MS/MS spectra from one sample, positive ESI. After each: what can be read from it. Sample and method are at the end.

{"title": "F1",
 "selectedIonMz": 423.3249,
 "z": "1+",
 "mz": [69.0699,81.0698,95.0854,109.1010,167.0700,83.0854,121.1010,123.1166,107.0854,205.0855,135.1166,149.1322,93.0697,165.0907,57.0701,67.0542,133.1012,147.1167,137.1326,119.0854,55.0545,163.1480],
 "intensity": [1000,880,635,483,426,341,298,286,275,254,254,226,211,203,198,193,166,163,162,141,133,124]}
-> The ion is C29H43O2+. Eluted at 9.2 min.
Peak formulas, by exact mass: 55.0545: C4H7+; 57.0701: C4H9+; 67.0542: C5H7+; 69.0699: C5H9+; 81.0698: C6H9+; 83.0854: C6H11+; 93.0697: C7H9+; 95.0854: C7H11+; 107.0854: C8H11+; 109.1010: C8H13+; 119.0854: C9H11+; 121.1010: C9H13+; 123.1166: C9H15+; 133.1012: C10H13+; 135.1166: C10H15+; 137.1326: C10H17+; 147.1167: C11H15+; 149.1322: C11H17+; 163.1480: C12H19+; 165.0907: C10H13O2+

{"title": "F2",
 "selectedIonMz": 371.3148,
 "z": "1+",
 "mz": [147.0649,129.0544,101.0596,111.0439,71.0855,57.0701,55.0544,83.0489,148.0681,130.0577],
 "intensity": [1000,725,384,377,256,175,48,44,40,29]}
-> C22H42O4, seen as [M+H]+. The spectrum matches Di(2-ethylhexyl) adipate, CCCCC(CC)COC(=O)CCCCC(=O)OCC(CC)CCCC (MSI level 2). Stereochemistry is not determined. Belongs to Lipids and lipid-like molecules > Fatty Acyls. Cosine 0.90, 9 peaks. Eluted at 9.2 min.
Peak formulas, by exact mass: 55.0544: C4H7+; 57.0701: C4H9+; 71.0855: C5H11+; 101.0596: C5H9O2+; 111.0439: C6H7O2+; 129.0544: C6H9O3+; 147.0649: C6H11O4+

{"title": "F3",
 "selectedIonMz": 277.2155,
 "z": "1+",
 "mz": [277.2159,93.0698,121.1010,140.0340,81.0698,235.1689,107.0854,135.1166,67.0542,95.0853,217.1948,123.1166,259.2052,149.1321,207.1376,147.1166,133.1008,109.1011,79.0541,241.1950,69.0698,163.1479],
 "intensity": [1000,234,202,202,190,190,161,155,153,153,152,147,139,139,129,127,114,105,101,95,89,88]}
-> The ion is C18H29O2+. Class: Fatty Acyls. Eluted at 9.1 min.
Peak formulas, by exact mass: 67.0542: C5H7+; 69.0698: C5H9+; 79.0541: C6H7+; 81.0698: C6H9+; 93.0698: C7H9+; 95.0853: C7H11+; 107.0854: C8H11+; 109.1011: C8H13+; 121.1010: C9H13+; 123.1166: C9H15+; 133.1008: C10H13+; 135.1166: C10H15+; 147.1166: C11H15+; 149.1321: C11H17+; 163.1479: C12H19+; 207.1376: C13H19O2+; 217.1948: C16H25+; 235.1689: C15H23O2+; 241.1950: C18H25+; 259.2052: C18H27O+; 277.2159: C18H29O2+ precursor

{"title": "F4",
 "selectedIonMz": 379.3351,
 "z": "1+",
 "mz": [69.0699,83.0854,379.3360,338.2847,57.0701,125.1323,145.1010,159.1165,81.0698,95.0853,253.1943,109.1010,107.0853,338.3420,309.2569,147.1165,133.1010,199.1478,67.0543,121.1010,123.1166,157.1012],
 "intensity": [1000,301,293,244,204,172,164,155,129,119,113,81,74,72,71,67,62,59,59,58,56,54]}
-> The ion is C28H43+. Class: Steroids and steroid derivatives. Eluted at 9.2 min.
Peak formulas, by exact mass: 57.0701: C4H9+; 67.0543: C5H7+; 69.0699: C5H9+; 81.0698: C6H9+; 83.0854: C6H11+; 95.0853: C7H11+; 107.0853: C8H11+; 109.1010: C8H13+; 121.1010: C9H13+; 123.1166: C9H15+; 125.1323: C9H17+; 133.1010: C10H13+; 145.1010: C11H13+; 147.1165: C11H15+; 157.1012: C12H13+; 159.1165: C12H15+; 199.1478: C15H19+; 253.1943: C19H25+; 309.2569: C23H33+; 379.3360: C28H43+ precursor
Chance of each structure: Ergosterol, CC(C)C(C)C=CC(C)C1CCC2C3=CC=C4CC(O)CCC4(C)C3CCC21C as [M+H-H2O]+ (26%); CC(C)C(C)C=CC(C)C1CCC2C3C(O)C=C4CC(O)CCC4(C)C3CCC12C as [M+H-2H2O]+ (8%); CC1=C(C=CC2=CCCC3(C)C2CCC3C(C)C=CC(C)C(C)C)CC(O)CC1 as [M+H-H2O]+ (4%); ergosta-7,22-diene-3beta,6beta-diol, CC(C)C(C)C=CC(C)C1CCC2C3=CC(O)C4CC(O)CCC4(C)C3CCC21C as [M+H-2H2O]+ (3%); none of these (59%)

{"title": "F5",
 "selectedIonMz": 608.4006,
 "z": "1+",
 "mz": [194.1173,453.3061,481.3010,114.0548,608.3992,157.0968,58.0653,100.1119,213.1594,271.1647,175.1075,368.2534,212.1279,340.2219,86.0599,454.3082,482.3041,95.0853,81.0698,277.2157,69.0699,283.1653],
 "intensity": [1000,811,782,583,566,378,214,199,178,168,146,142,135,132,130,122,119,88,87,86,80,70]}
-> Likely formula C31H53N5O7 ([M+H]+, ion C31H54N5O7+). Class: Peptidomimetics. Eluted at 9.1 min.
Peak formulas, by exact mass: 58.0653: C3H8N+; 69.0699: C5H9+; 81.0698: C6H9+; 86.0599: C4H8NO+; 95.0853: C7H11+; 100.1119: C6H14N+; 114.0548: C5H8NO2+; 157.0968: C7H13N2O2+; 175.1075: C7H15N2O3+; 194.1173: C11H16NO2+; 212.1279: C11H18NO3+; 213.1594: C11H21N2O2+; 271.1647: C13H23N2O4+; 277.2157: C18H29O2+; 283.1653: C14H23N2O4+; 340.2219: C17H30N3O4+; 368.2534: C19H34N3O4+; 453.3061: C23H41N4O5+; 481.3010: C24H41N4O6+; 608.3992: C31H54N5O7+ precursor
Chance of each structure for C31H53N5O7 [M+H]+: CCC(C)C1NC(=O)C2CCCN2C(=O)C(C(C)CC)OC(=O)CCNC(=O)C(C)N(C)C(=O)C(C(C)CC)N(C)C1=O (7%); CCC(C)C1N=C(O)C2CCCN2C(=O)C(CC(C)C)OC(=O)CCN=C(O)C(C)N(C)C(=O)C(C(C)CC)N(C)C1=O (6%); none of these (87%)

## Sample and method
Organism: Alternaria
Instrument: Q Exactive
Material: fungal culture extract
Method: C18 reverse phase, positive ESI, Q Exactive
Extract: ethyl acetate
Time: 3 weeks
Study: Chemical and Genetic Fungal Diversity
Keywords: LCMS, ALTERNARIA
MassIVE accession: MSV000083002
